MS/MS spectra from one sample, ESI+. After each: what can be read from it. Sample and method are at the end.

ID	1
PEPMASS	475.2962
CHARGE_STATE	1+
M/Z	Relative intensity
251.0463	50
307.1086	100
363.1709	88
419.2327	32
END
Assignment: Ion C28H44O4P+, likely [M+H]+ of C28H43O4P; structure open. Likely class: Organic phosphoric acids and derivatives. Confidence 0.99. Elutes at 53.8 min.
Structure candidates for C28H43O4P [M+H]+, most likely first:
bis(2,4-ditert-butylphenyl) hydrogen phosphate, CC(C)(C)c1ccc(OP(=O)(O)Oc2ccc(C(C)(C)C)cc2C(C)(C)C)c(C(C)(C)C)c1, p=0.36
other, p=0.64
Peak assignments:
251.0463 C12H12O4P+
307.1086 C16H20O4P+
363.1709 C20H28O4P+
419.2327 C24H36O4P+ loss of C4H8

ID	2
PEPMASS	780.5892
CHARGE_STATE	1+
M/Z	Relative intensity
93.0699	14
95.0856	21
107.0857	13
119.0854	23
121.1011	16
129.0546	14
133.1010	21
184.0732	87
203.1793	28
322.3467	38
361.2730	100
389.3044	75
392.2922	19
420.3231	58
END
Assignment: Ion formula C45H83NO7P+; adduct and structure open. Likely class: Glycerophospholipids. Confidence 1.00. Elutes at 54.2 min.
Peak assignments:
93.0699 C7H9+
95.0856 C7H11+
107.0857 C8H11+
119.0854 C9H11+
121.1011 C9H13+
129.0546 C6H9O3+
133.1010 C10H13+
184.0732 C5H15NO4P+
203.1793 C15H23+
322.3467 C22H44N+
361.2730 C23H37O3+
389.3044 C25H41O3+
420.3231 C22H47NO4P+

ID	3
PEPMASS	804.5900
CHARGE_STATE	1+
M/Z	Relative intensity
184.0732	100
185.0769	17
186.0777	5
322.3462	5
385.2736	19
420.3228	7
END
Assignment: Ion formula C47H83NO7P+; adduct and structure open. Likely class: Glycerophospholipids. Confidence 0.98. Elutes at 52.3 min.
Peak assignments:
184.0732 C5H15NO4P+
322.3462 C22H44N+
385.2736 C25H37O3+
420.3228 C22H47NO4P+

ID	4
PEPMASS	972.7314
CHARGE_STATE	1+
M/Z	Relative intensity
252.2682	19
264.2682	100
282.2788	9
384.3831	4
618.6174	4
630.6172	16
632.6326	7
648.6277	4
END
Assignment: Ion C54H102NO13+, likely [M+H]+ of C54H101NO13; structure open. Likely class: Sphingolipids. Confidence 0.99. Elutes at 55.5 min.
Peak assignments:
252.2682 C17H34N+
264.2682 C18H34N+
282.2788 C18H36NO+
630.6172 C42H80NO2+
632.6326 C42H82NO2+
648.6277 C42H82NO3+

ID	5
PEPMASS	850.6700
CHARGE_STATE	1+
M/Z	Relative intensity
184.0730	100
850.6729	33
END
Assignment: Level 3: PC O-42:5 | C50H92NO7P | [M+H]+. Elutes at 55.7 min.
Peak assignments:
184.0730 C5H15NO4P+
850.6729 C50H93NO7P+ precursor

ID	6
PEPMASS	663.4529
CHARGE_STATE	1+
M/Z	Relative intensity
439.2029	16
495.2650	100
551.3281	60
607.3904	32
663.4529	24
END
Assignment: [M+H]+, C42H63O4P, CC(C)(C)c1ccc(OP(=O)(Oc2ccc(C(C)(C)C)cc2C(C)(C)C)Oc2ccc(C(C)(C)C)cc2C(C)(C)C)c(C(C)(C)C)c1, Tris(2,4-di-tert-butylphenyl)phosphate [level 2]. Compound class: Organic acids and derivatives > Organic phosphoric acids and derivatives. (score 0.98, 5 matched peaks). Elutes at 53.2 min.
Peak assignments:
439.2029 C26H32O4P+
495.2650 C30H40O4P+
551.3281 C34H48O4P+
607.3904 C38H56O4P+ loss of C4H8
663.4529 C42H64O4P+ precursor

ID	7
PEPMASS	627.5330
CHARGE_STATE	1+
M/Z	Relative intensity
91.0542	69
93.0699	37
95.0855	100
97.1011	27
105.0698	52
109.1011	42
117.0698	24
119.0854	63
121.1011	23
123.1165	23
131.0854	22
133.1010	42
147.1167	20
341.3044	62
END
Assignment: Ion C41H71O4+, likely [M+H-H2O]+ of C41H72O5; structure open. Likely class: Glycerolipids. Confidence 0.94. Elutes at 55.7 min.
Peak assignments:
91.0542 C7H7+
93.0699 C7H9+
95.0855 C7H11+
97.1011 C7H13+
105.0698 C8H9+
109.1011 C8H13+
117.0698 C9H9+
119.0854 C9H11+
121.1011 C9H13+
123.1165 C9H15+
131.0854 C10H11+
133.1010 C10H13+
147.1167 C11H15+
341.3044 C21H41O3+

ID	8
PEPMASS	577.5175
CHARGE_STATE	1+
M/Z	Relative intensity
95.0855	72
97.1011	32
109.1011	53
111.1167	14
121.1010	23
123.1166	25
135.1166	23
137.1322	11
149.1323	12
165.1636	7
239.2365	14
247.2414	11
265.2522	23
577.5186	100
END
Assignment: Ion formula C37H69O4+; adduct and structure open. Likely class: Glycerolipids. Confidence 1.00. Elutes at 53.3 min.
Peak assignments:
95.0855 C7H11+
97.1011 C7H13+
109.1011 C8H13+
111.1167 C8H15+
121.1010 C9H13+
123.1166 C9H15+
135.1166 C10H15+
137.1322 C10H17+
149.1323 C11H17+
165.1636 C12H21+
239.2365 C16H31O+
247.2414 C18H31+
265.2522 C18H33O+
577.5186 C37H69O4+ precursor

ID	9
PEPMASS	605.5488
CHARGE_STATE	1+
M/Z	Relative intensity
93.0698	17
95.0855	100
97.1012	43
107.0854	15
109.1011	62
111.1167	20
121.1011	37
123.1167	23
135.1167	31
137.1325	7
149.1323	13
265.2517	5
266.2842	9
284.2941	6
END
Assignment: Ion C39H73O4+, likely [M+H-H2O]+ of C39H74O5; structure open. Likely class: Glycerolipids. Confidence 0.93. Elutes at 55.6 min.
Peak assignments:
93.0698 C7H9+
95.0855 C7H11+
97.1012 C7H13+
107.0854 C8H11+
109.1011 C8H13+
111.1167 C8H15+
121.1011 C9H13+
123.1167 C9H15+
135.1167 C10H15+
137.1325 C10H17+
149.1323 C11H17+
265.2517 C18H33O+

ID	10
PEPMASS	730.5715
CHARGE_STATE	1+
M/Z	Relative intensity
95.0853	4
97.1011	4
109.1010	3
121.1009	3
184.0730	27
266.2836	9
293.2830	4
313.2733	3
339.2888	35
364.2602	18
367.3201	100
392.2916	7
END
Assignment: Ion formula C41H81NO7P+; adduct and structure open. Likely class: Glycerophospholipids. Confidence 0.99. Elutes at 52.6 min.
Peak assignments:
95.0853 C7H11+
184.0730 C5H15NO4P+
266.2836 C18H36N+
339.2888 C21H39O3+
364.2602 C18H39NO4P+
367.3201 C23H43O3+
392.2916 C20H43NO4P+

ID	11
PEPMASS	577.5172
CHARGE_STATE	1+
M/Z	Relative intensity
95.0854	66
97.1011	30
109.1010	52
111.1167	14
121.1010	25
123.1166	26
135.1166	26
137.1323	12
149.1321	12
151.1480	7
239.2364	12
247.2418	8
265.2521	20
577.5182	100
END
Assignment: Ion formula C37H69O4+; adduct and structure open. Likely class: Glycerolipids. Confidence 1.00. Elutes at 52.3 min.
Peak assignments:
95.0854 C7H11+
97.1011 C7H13+
109.1010 C8H13+
111.1167 C8H15+
121.1010 C9H13+
123.1166 C9H15+
135.1166 C10H15+
137.1323 C10H17+
149.1321 C11H17+
151.1480 C11H19+
239.2364 C16H31O+
247.2418 C18H31+
265.2521 C18H33O+
577.5182 C37H69O4+ precursor

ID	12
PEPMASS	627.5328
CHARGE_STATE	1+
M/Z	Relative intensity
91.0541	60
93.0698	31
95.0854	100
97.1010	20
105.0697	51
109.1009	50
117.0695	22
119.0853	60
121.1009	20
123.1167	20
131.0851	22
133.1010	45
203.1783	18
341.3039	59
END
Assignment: Ion C41H71O4+, likely [M+H-H2O]+ of C41H72O5; structure open. Likely class: Glycerolipids. Confidence 0.93. Elutes at 54.7 min.
Peak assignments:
91.0541 C7H7+
93.0698 C7H9+
95.0854 C7H11+
97.1010 C7H13+
105.0697 C8H9+
109.1009 C8H13+
117.0695 C9H9+
119.0853 C9H11+
121.1009 C9H13+
123.1167 C9H15+
131.0851 C10H11+
133.1010 C10H13+
203.1783 C15H23+
341.3039 C21H41O3+

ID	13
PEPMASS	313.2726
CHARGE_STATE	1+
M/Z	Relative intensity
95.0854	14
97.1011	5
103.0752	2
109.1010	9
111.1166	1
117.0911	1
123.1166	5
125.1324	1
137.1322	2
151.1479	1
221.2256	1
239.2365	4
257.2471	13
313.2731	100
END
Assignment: Ion formula C19H37O3+; adduct and structure open. Likely class: Glycerolipids. Confidence 1.00. Elutes at 53.4 min.
Peak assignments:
95.0854 C7H11+
97.1011 C7H13+
103.0752 C5H11O2+
109.1010 C8H13+
111.1166 C8H15+
117.0911 C6H13O2+
123.1166 C9H15+
125.1324 C9H17+
137.1322 C10H17+
151.1479 C11H19+
221.2256 C16H29+ loss of C3H8O3
239.2365 C16H31O+ loss of C3H6O2
257.2471 C16H33O2+ loss of C3H4O
313.2731 C19H37O3+ precursor

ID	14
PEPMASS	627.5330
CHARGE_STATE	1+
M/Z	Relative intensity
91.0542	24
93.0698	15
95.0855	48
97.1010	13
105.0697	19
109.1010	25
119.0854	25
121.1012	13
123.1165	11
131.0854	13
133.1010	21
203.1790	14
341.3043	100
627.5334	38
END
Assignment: Ion C41H71O4+, likely [M+H-H2O]+ of C41H72O5; structure open. Likely class: Glycerolipids. Confidence 0.95. Elutes at 53.7 min.
Peak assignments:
91.0542 C7H7+
93.0698 C7H9+
95.0855 C7H11+
97.1010 C7H13+
105.0697 C8H9+
109.1010 C8H13+
119.0854 C9H11+
121.1012 C9H13+
123.1165 C9H15+
131.0854 C10H11+
133.1010 C10H13+
203.1790 C15H23+
341.3043 C21H41O3+
627.5334 C41H71O4+ precursor

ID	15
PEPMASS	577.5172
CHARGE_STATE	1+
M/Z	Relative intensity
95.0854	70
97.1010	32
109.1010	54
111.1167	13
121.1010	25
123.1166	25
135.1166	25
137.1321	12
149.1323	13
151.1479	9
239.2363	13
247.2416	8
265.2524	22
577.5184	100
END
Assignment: Ion formula C37H69O4+; adduct and structure open. Likely class: Glycerolipids. Confidence 1.00. Elutes at 54.3 min.
Peak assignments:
95.0854 C7H11+
97.1010 C7H13+
109.1010 C8H13+
111.1167 C8H15+
121.1010 C9H13+
123.1166 C9H15+
135.1166 C10H15+
137.1321 C10H17+
149.1323 C11H17+
151.1479 C11H19+
239.2363 C16H31O+
247.2416 C18H31+
265.2524 C18H33O+
577.5184 C37H69O4+ precursor

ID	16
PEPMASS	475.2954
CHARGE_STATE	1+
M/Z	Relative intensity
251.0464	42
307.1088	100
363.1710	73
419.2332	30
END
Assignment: Ion C28H44O4P+, likely [M+H]+ of C28H43O4P; structure open. Likely class: Organic phosphoric acids and derivatives. Confidence 0.99. Elutes at 54.9 min.
Structure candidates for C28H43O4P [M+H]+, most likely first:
bis(2,4-ditert-butylphenyl) hydrogen phosphate, CC(C)(C)c1ccc(OP(=O)(O)Oc2ccc(C(C)(C)C)cc2C(C)(C)C)c(C(C)(C)C)c1, p=0.36
other, p=0.64
Peak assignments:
251.0464 C12H12O4P+
307.1088 C16H20O4P+
363.1710 C20H28O4P+
419.2332 C24H36O4P+ loss of C4H8

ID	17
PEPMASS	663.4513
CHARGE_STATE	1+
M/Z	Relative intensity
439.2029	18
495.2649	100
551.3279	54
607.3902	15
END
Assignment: [M+H]+ of Tris(2,4-di-tert-butylphenyl)phosphate (C42H63O4P); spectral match. CC(C)(C)c1ccc(OP(=O)(Oc2ccc(C(C)(C)C)cc2C(C)(C)C)Oc2ccc(C(C)(C)C)cc2C(C)(C)C)c(C(C)(C)C)c1. Compound class: Organic acids and derivatives > Organic phosphoric acids and derivatives. Elutes at 54.9 min.
Peak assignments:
439.2029 C26H32O4P+
495.2649 C30H40O4P+
551.3279 C34H48O4P+
607.3902 C38H56O4P+ loss of C4H8

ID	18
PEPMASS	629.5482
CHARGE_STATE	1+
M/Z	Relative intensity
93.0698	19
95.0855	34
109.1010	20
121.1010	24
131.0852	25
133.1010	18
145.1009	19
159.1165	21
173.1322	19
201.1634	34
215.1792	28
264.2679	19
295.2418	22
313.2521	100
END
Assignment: Ion formula C41H73O4+; adduct and structure open. Likely class: Glycerolipids. Confidence 1.00. Elutes at 53.7 min.
Peak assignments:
93.0698 C7H9+
95.0855 C7H11+
109.1010 C8H13+
121.1010 C9H13+
131.0852 C10H11+
133.1010 C10H13+
145.1009 C11H13+
159.1165 C12H15+
173.1322 C13H17+
201.1634 C15H21+
215.1792 C16H23+
295.2418 C22H31+
313.2521 C22H33O+

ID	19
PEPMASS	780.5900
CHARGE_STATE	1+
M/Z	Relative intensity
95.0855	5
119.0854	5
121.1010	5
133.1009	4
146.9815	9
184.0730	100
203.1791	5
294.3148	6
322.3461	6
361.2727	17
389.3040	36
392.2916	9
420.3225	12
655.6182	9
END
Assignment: Ion formula C45H83NO7P+; adduct and structure open. Likely class: Glycerophospholipids. Confidence 1.00. Elutes at 55.3 min.
Peak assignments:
95.0855 C7H11+
119.0854 C9H11+
121.1010 C9H13+
133.1009 C10H13+
184.0730 C5H15NO4P+
203.1791 C15H23+
294.3148 C20H40N+
322.3461 C22H44N+
361.2727 C23H37O3+
389.3040 C25H41O3+
392.2916 C20H43NO4P+
420.3225 C22H47NO4P+

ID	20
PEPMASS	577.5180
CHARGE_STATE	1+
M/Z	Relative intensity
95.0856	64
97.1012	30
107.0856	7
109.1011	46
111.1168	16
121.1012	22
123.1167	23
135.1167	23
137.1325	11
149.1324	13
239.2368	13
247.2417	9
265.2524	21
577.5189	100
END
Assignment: Ion formula C37H69O4+; adduct and structure open. Likely class: Glycerolipids. Confidence 1.00. Elutes at 55.5 min.
Peak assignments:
95.0856 C7H11+
97.1012 C7H13+
107.0856 C8H11+
109.1011 C8H13+
111.1168 C8H15+
121.1012 C9H13+
123.1167 C9H15+
135.1167 C10H15+
137.1325 C10H17+
149.1324 C11H17+
239.2368 C16H31O+
247.2417 C18H31+
265.2524 C18H33O+
577.5189 C37H69O4+ precursor

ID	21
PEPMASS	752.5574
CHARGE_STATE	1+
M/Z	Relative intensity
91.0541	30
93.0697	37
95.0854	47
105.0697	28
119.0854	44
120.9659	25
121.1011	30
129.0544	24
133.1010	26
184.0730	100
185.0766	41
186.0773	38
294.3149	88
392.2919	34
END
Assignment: Ion formula C43H79NO7P+; adduct and structure open. Likely class: Glycerophospholipids. Confidence 0.99. Elutes at 54.5 min.
Peak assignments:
91.0541 C7H7+
93.0697 C7H9+
95.0854 C7H11+
105.0697 C8H9+
119.0854 C9H11+
121.1011 C9H13+
129.0544 C6H9O3+
133.1010 C10H13+
184.0730 C5H15NO4P+
294.3149 C20H40N+
392.2919 C20H43NO4P+

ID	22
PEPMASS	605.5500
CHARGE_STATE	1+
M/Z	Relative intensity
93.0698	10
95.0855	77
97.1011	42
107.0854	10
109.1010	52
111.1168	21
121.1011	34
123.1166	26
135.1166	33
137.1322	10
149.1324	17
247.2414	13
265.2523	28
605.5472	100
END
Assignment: Ion formula C39H73O4+; adduct and structure open. Likely class: Glycerolipids. Confidence 1.00. Elutes at 53.6 min.
Peak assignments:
93.0698 C7H9+
95.0855 C7H11+
97.1011 C7H13+
107.0854 C8H11+
109.1010 C8H13+
111.1168 C8H15+
121.1011 C9H13+
123.1166 C9H15+
135.1166 C10H15+
137.1322 C10H17+
149.1324 C11H17+
247.2414 C18H31+
265.2523 C18H33O+
605.5472 C39H73O4+ precursor

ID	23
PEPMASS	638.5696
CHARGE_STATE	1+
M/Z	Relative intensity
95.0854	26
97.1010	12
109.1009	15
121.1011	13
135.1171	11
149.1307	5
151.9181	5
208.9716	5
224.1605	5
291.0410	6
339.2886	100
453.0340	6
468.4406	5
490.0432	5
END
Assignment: Ion C39H76NO5+, likely [M+NH4]+ of C39H72O5; structure open. Likely class: Glycerolipids. Confidence 1.00. Elutes at 53.3 min.
Peak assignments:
95.0854 C7H11+
97.1010 C7H13+
109.1009 C8H13+
121.1011 C9H13+
135.1171 C10H15+
339.2886 C21H39O3+
468.4406 C29H58NO3+

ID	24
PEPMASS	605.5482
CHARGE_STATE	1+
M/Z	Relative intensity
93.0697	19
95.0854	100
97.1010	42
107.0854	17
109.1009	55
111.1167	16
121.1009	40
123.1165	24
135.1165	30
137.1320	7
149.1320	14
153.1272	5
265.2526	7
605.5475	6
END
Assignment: Ion C39H73O4+, likely [M+H-H2O]+ of C39H74O5; structure open. Likely class: Glycerolipids. Confidence 0.93. Elutes at 52.2 min.
Peak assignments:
93.0697 C7H9+
95.0854 C7H11+
97.1010 C7H13+
107.0854 C8H11+
109.1009 C8H13+
111.1167 C8H15+
121.1009 C9H13+
123.1165 C9H15+
135.1165 C10H15+
137.1320 C10H17+
149.1320 C11H17+
153.1272 C10H17O+
265.2526 C18H33O+
605.5475 C39H73O4+ precursor

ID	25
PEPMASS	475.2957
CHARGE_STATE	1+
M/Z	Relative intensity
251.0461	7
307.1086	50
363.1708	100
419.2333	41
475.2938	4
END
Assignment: Ion C28H44O4P+, likely [M+H]+ of C28H43O4P; structure open. Likely class: Organic phosphoric acids and derivatives. Confidence 0.99. Elutes at 52.8 min.
Structure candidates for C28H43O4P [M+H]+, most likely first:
bis(2,4-ditert-butylphenyl) hydrogen phosphate, CC(C)(C)c1ccc(OP(=O)(O)Oc2ccc(C(C)(C)C)cc2C(C)(C)C)c(C(C)(C)C)c1, p=0.36
other, p=0.64
Peak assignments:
251.0461 C12H12O4P+
307.1086 C16H20O4P+
363.1708 C20H28O4P+
419.2333 C24H36O4P+ loss of C4H8
475.2938 C28H44O4P+ precursor

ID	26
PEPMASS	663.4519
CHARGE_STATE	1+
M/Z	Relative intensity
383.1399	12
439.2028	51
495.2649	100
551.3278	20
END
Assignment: [M+H]+ of Tris(2,4-di-tert-butylphenyl)phosphate (C42H63O4P); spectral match. CC(C)(C)c1ccc(OP(=O)(Oc2ccc(C(C)(C)C)cc2C(C)(C)C)Oc2ccc(C(C)(C)C)cc2C(C)(C)C)c(C(C)(C)C)c1. (Organic acids and derivatives > Organic phosphoric acids and derivatives). Elutes at 55.9 min.
Peak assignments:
383.1399 C22H24O4P+
439.2028 C26H32O4P+
495.2649 C30H40O4P+
551.3278 C34H48O4P+

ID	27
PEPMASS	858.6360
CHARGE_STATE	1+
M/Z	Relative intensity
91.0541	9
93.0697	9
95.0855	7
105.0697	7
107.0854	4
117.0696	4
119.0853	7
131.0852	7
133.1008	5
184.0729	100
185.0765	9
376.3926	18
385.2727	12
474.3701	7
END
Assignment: Ion formula C51H89NO7P+; adduct and structure open. Likely class: Glycerophospholipids. Confidence 0.98. Elutes at 55.8 min.
Peak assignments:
91.0541 C7H7+
93.0697 C7H9+
95.0855 C7H11+
105.0697 C8H9+
107.0854 C8H11+
117.0696 C9H9+
119.0853 C9H11+
131.0852 C10H11+
133.1008 C10H13+
184.0729 C5H15NO4P+
376.3926 C26H50N+

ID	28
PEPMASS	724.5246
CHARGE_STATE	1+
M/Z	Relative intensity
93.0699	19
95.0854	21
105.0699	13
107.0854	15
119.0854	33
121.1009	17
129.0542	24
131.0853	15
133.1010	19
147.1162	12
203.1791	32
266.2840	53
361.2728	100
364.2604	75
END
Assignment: Ion formula C41H75NO7P+; adduct and structure open. Likely class: Glycerophospholipids. Confidence 1.00. Elutes at 54.0 min.
Peak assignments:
93.0699 C7H9+
95.0854 C7H11+
105.0699 C8H9+
107.0854 C8H11+
119.0854 C9H11+
121.1009 C9H13+
129.0542 C6H9O3+
131.0853 C10H11+
133.1010 C10H13+
147.1162 C11H15+
203.1791 C15H23+
266.2840 C18H36N+
361.2728 C23H37O3+
364.2604 C18H39NO4P+

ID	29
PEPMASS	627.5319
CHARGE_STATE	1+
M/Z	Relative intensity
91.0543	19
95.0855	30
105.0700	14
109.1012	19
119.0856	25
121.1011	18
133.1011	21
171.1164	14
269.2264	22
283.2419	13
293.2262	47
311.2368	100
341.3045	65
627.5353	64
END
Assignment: Ion C41H71O4+, likely [M+H-H2O]+ of C41H72O5; structure open. Likely class: Glycerolipids. Confidence 0.95. Elutes at 52.6 min.
Peak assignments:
91.0543 C7H7+
95.0855 C7H11+
105.0700 C8H9+
109.1012 C8H13+
119.0856 C9H11+
121.1011 C9H13+
133.1011 C10H13+
171.1164 C13H15+
269.2264 C20H29+
283.2419 C21H31+
293.2262 C22H29+
311.2368 C22H31O+
341.3045 C21H41O3+
627.5353 C41H71O4+ precursor

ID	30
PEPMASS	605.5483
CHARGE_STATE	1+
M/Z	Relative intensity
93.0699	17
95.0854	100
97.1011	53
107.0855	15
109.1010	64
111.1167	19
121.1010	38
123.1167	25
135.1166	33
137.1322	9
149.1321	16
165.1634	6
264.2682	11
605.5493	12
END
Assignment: Ion C39H73O4+, likely [M+H-H2O]+ of C39H74O5; structure open. Likely class: Glycerolipids. Confidence 0.93. Elutes at 54.6 min.
Peak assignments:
93.0699 C7H9+
95.0854 C7H11+
97.1011 C7H13+
107.0855 C8H11+
109.1010 C8H13+
111.1167 C8H15+
121.1010 C9H13+
123.1167 C9H15+
135.1166 C10H15+
137.1322 C10H17+
149.1321 C11H17+
165.1634 C12H21+
605.5493 C39H73O4+ precursor

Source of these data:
Species: Homo sapiens
Mass spectrometer: LTQ Orbitrap Velos
Preparation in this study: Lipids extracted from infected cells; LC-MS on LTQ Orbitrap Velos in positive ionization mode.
Treatment: icSARS-CoV infection
Material: cells
Method: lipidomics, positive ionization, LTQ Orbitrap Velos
Strain: 2B4
Time: 36 h post-infection
Dose: MOI 5
Study: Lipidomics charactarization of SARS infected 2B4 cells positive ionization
